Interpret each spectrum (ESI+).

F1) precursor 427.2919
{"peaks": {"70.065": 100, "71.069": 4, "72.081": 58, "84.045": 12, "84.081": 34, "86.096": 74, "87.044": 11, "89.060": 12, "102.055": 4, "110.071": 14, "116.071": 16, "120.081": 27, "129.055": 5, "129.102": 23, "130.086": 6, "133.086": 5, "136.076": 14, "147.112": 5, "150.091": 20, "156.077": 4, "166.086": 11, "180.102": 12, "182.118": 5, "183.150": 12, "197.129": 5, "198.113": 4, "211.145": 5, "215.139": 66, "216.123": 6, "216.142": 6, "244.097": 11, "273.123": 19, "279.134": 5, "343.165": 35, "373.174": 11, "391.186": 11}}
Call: Peaks explained: 215.139 C10H19N2O3+, 86.096 C5H12N+, 72.081 C4H10N+, 70.065 C4H8N+. Ion C21H39N4O5+, likely [M+H]+ of C21H38N4O5; structure open. Eluted at 2.8 min.

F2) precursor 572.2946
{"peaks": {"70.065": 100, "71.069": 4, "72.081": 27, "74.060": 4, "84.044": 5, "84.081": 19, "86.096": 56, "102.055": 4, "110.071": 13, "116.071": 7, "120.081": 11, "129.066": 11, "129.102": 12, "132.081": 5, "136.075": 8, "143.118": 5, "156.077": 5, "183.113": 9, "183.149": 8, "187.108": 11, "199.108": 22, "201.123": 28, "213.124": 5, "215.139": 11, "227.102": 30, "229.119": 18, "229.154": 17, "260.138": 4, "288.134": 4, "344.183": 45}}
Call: Assigned ions: 344.183 C15H26N3O6+, 227.102 C10H15N2O4+, 86.096 C5H12N+, 70.065 C4H8N+. Ion C25H42N5O10+, likely [M+H]+ of C25H41N5O10; structure open. Likely class: Polypeptides. Eluted at 2.8 min.

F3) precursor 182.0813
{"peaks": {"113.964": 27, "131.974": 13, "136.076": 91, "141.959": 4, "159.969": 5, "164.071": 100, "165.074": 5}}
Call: Peaks explained: 164.071 C9H10NO2+, 136.076 C8H10NO+. Ion formula C9H12NO3+; adduct and structure open. Possibly formed in the source. Eluted at 2.8 min.

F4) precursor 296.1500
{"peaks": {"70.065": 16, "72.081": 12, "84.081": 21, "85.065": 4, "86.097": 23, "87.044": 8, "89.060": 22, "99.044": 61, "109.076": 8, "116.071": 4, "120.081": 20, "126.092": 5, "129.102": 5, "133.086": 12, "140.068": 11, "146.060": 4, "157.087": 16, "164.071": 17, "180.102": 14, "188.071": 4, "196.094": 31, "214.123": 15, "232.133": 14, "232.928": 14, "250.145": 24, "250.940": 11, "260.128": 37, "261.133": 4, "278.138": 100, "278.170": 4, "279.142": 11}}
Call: Fragments: 278.138 C15H20NO4+, 260.128 C15H18NO3+, 250.145 C14H20NO3+, 99.044 C5H7O2+. Ion C15H22NO5+, likely [M+H]+ of C15H21NO5; structure open. Eluted at 2.8 min.

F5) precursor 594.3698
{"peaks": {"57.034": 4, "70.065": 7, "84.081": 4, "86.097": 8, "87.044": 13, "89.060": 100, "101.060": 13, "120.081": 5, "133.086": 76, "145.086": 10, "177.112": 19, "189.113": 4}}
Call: Fragments: 177.112 C8H17O4+, 145.086 C7H13O3+, 133.086 C6H13O3+, 101.060 C5H9O2+, 89.060 C4H9O2+, 87.044 C4H7O2+. Ion formula C25H56NO14+; adduct and structure open. Likely class: Glycerolipids. Eluted at 2.9 min.

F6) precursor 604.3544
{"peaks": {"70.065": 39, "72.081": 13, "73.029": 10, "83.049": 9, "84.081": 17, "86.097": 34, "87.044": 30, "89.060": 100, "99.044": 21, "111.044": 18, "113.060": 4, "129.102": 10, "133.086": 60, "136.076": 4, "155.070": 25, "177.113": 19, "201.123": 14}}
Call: Fragments: 177.113 C8H17O4+, 155.070 C8H11O3+, 133.086 C6H13O3+, 99.044 C5H7O2+, 89.060 C4H9O2+, 87.044 C4H7O2+. Ion formula C26H54NO14+; adduct and structure open. Eluted at 2.9 min.

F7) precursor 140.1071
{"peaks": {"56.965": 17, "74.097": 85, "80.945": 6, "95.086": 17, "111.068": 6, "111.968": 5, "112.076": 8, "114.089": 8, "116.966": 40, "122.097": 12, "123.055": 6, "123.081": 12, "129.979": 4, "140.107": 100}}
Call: Main product ions: 123.081 C8H11O+, 122.097 C8H12N+, 112.076 C6H10NO+, 95.086 C7H11+, 74.097 C4H12N+. Ion formula C8H14NO+; adduct and structure open. Eluted at 2.9 min.

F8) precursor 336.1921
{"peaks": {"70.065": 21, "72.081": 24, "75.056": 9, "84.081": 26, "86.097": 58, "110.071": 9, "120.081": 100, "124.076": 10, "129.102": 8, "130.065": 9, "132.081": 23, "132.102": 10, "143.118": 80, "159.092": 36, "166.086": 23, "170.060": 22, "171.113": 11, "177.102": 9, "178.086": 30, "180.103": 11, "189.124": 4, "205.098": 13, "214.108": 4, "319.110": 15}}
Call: Fragment formulas: 143.118 C7H15N2O+, 120.081 C8H10N+, 86.097 C5H12N+. Ion C17H26N3O4+, likely [M+H]+ of C17H25N3O4; structure open. Eluted at 2.9 min.
Structure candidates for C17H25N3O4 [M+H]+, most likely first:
- Gly-Leu-Phe, CC(C)CC(NC(=O)CN)C(=O)NC(Cc1ccccc1)C(=O)O: 7%
- Gly-Ile-Phe, CCC(C)C(NC(=O)CN)C(=O)NC(Cc1ccccc1)C(=O)O: 3%
- something else: 90%

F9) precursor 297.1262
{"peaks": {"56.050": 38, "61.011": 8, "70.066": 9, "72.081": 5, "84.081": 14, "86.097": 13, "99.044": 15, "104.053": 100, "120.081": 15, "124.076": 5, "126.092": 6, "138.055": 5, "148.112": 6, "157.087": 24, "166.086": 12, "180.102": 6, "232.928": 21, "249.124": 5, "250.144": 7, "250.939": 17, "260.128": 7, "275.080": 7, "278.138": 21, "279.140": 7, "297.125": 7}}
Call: Diagnostic: 120.081 phenylalanine immonium. [M+H]+ of C14H20N2O3S. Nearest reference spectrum H-Met-Phe-OH, O=C(O)C(Cc1ccccc1)NC(=O)C(N)CCSC; the fit is partial, so an isomer is as likely. Belongs to Organic acids and derivatives > Carboxylic acids and derivatives. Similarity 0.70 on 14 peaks. Eluted at 2.9 min.

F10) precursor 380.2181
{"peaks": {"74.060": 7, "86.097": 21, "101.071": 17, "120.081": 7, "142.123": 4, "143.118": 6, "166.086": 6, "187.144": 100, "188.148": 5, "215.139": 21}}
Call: Peaks explained: 215.139 C10H19N2O3+, 187.144 C9H19N2O2+, 101.071 C4H9N2O+, 86.097 C5H12N+. Ion C19H30N3O5+, likely [M+H]+ of C19H29N3O5; structure open. Likely class: Polypeptides. Eluted at 2.9 min.
Structure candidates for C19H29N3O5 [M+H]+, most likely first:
- Thr-Ile-Phe, CCC(C)C(NC(=O)C(N)C(C)O)C(=O)NC(Cc1ccccc1)C(=O)O: 44%
- Thr-Leu-Phe, CC(C)CC(NC(=O)C(N)C(C)O)C(=O)NC(Cc1ccccc1)C(=O)O: 7%
- something else: 49%

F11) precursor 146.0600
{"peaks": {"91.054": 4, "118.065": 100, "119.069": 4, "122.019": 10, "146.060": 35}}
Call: Peaks explained: 118.065 C8H8N+, 91.054 C7H7+. Ion formula C9H8NO+; adduct and structure open. Eluted at 2.9 min.

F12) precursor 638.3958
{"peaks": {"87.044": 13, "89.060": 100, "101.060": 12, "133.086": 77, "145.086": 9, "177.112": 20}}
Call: Main product ions: 177.112 C8H17O4+, 133.086 C6H13O3+, 89.060 C4H9O2+, 87.044 C4H7O2+. Ion C27H60NO15+, likely [M+NH4]+ of C27H56O15; structure open. Likely class: Glycerolipids. Eluted at 2.9 min.
Structure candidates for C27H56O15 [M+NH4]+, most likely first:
- OCCOCCOCCOCCOCCOCCOCCOCCOCCOCCOCCOCOCCOCCO: 11%
- OCCOCCOCCOCCOCCOCCOCC(O)COCCOCCOCCOCCOCCOCCO (in silico): 10%
- something else: 79%

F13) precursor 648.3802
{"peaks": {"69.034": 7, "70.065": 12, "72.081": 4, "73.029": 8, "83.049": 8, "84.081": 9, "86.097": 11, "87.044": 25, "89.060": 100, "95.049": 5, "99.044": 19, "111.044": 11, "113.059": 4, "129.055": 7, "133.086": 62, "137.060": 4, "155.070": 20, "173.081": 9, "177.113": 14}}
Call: Fragments: 133.086 C6H13O3+, 89.060 C4H9O2+. Ion C28H58NO15+, likely [M+NH4]+ of C28H54O15; structure open. Eluted at 2.9 min.
Structure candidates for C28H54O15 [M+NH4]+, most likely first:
- OCCOCCOCCOCCOCCOCCOC1COC2C(OCCOCCOCCOCCOCCO)COC12 (in silico): 14%
- something else: 86%

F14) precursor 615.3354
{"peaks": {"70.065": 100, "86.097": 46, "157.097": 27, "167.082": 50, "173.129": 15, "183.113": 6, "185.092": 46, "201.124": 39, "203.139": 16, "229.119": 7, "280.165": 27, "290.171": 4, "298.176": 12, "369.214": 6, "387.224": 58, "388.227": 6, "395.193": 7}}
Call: Ion C27H47N6O10+, likely [M+H]+ of C27H46N6O10; structure open. Likely class: Polypeptides. Eluted at 3.0 min.

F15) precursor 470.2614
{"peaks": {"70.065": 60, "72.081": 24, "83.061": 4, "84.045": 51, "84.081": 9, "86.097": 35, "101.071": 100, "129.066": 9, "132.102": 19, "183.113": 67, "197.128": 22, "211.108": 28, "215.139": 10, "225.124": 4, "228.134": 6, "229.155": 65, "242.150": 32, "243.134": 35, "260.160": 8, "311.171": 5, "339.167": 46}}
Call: Assigned ions: 229.155 C11H21N2O3+, 183.113 C9H15N2O2+, 101.071 C4H9N2O+. Ion C21H36N5O7+, likely [M+H]+ of C21H35N5O7; structure open. Likely class: Polypeptides. Eluted at 3.0 min.

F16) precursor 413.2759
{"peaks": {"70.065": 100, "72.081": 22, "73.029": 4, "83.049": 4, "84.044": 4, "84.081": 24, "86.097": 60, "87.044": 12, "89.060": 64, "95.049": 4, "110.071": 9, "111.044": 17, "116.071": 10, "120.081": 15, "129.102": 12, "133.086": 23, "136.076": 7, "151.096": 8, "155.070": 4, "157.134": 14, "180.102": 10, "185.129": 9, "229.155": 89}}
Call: Assigned ions: 229.155 C11H21N2O3+, 86.097 C5H12N+, 70.065 C4H8N+. Ion C20H37N4O5+, likely [M+H]+ of C20H36N4O5; structure open. Likely class: Polypeptides. Eluted at 3.0 min.

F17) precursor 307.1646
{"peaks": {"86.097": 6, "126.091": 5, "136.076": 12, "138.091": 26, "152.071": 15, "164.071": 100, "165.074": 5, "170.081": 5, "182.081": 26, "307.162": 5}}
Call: Main product ions: 182.081 C9H12NO3+, 164.071 C9H10NO2+. Ion formula C16H23N2O4+; adduct and structure open. Eluted at 3.0 min.

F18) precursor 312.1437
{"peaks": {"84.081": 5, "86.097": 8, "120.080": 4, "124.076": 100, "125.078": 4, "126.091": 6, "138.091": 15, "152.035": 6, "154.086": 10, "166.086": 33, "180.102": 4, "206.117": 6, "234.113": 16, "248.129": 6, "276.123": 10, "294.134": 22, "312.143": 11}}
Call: Main product ions: 294.134 C15H20NO5+, 276.123 C15H18NO4+, 234.113 C13H16NO3+, 166.086 C9H12NO2+, 138.091 C8H12NO+, 124.076 C7H10NO+. Ion formula C15H22NO6+; adduct and structure open. Eluted at 3.1 min.

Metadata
Sample origin: Homo sapiens
Acquired on: Q Exactive
Study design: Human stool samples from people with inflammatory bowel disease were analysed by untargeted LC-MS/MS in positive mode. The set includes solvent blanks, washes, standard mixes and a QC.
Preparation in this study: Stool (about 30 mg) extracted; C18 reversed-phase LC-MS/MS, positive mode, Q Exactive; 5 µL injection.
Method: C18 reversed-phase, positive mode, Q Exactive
Clinical group: inflammatory bowel disease
Material: feces
Title: SEED - Hyperbaric
